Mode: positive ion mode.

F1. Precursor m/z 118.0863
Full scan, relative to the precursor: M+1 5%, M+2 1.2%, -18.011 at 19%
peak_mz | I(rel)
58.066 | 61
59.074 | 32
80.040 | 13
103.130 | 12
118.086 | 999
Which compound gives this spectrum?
Composition C5H12NO2+; not identified further. RT = 1.6 min Energy setting: 35.
Peak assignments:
  m/z 118.086 precursor
  m/z 58.066 C3H8N+ (loss of C2H4O2)

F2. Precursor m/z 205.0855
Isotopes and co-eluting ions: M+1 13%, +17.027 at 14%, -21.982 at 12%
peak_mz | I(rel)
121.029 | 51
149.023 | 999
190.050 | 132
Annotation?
Composition C12H13O3+; not identified further. RT = 1.4 min Energy setting: 35.
Peak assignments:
  m/z 149.023 C8H5O3+ (loss of C4H8)
  m/z 121.029 C7H5O2+ (loss of C5H8O)
Chance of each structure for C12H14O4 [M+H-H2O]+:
  Diethyl phthalate, CCOC(=O)c1ccccc1C(=O)OCC: 0.27
  other: 0.73

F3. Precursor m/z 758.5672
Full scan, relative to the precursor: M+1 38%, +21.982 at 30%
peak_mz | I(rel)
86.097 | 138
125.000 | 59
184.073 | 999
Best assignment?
PC 34:2, C42H80NO8P, [M+H]+; phosphatidylcholine by its class-specific fragments. RT = 1.7 min Energy setting: 35.
Peak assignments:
  m/z 184.073 C5H15NO4P+
  m/z 125.000 C2H6O4P+
  m/z 86.097 C5H12N+

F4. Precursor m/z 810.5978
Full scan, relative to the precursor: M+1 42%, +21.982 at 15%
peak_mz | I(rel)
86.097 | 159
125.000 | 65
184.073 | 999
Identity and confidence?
Fragments are those of a phosphatidylcholine. Mass fits PC 38:4, C46H84NO8P, as [M+H]+. RT = 1.7 min Energy setting: 35.
Peak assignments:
  m/z 184.073 C5H15NO4P+
  m/z 125.000 C2H6O4P+
  m/z 86.097 C5H12N+

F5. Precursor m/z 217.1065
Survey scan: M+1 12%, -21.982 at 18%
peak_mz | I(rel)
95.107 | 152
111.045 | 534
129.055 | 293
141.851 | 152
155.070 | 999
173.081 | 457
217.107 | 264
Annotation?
Tentative composition C10H17O5+. RT = 1.5 min Energy setting: 35.
Peak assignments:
  m/z 217.107 precursor
  m/z 173.081 C8H13O4+ (loss of C2H4O)
  m/z 155.070 C8H11O3+ (loss of C2H6O2)
  m/z 129.055 C6H9O3+ (loss of C4H8O2)
  m/z 111.045 C6H7O2+

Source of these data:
Organism: Mus musculus
Acquired on: Thermo Q Exactive Orbitrap
Genotype: wild type
Material: placenta
Method: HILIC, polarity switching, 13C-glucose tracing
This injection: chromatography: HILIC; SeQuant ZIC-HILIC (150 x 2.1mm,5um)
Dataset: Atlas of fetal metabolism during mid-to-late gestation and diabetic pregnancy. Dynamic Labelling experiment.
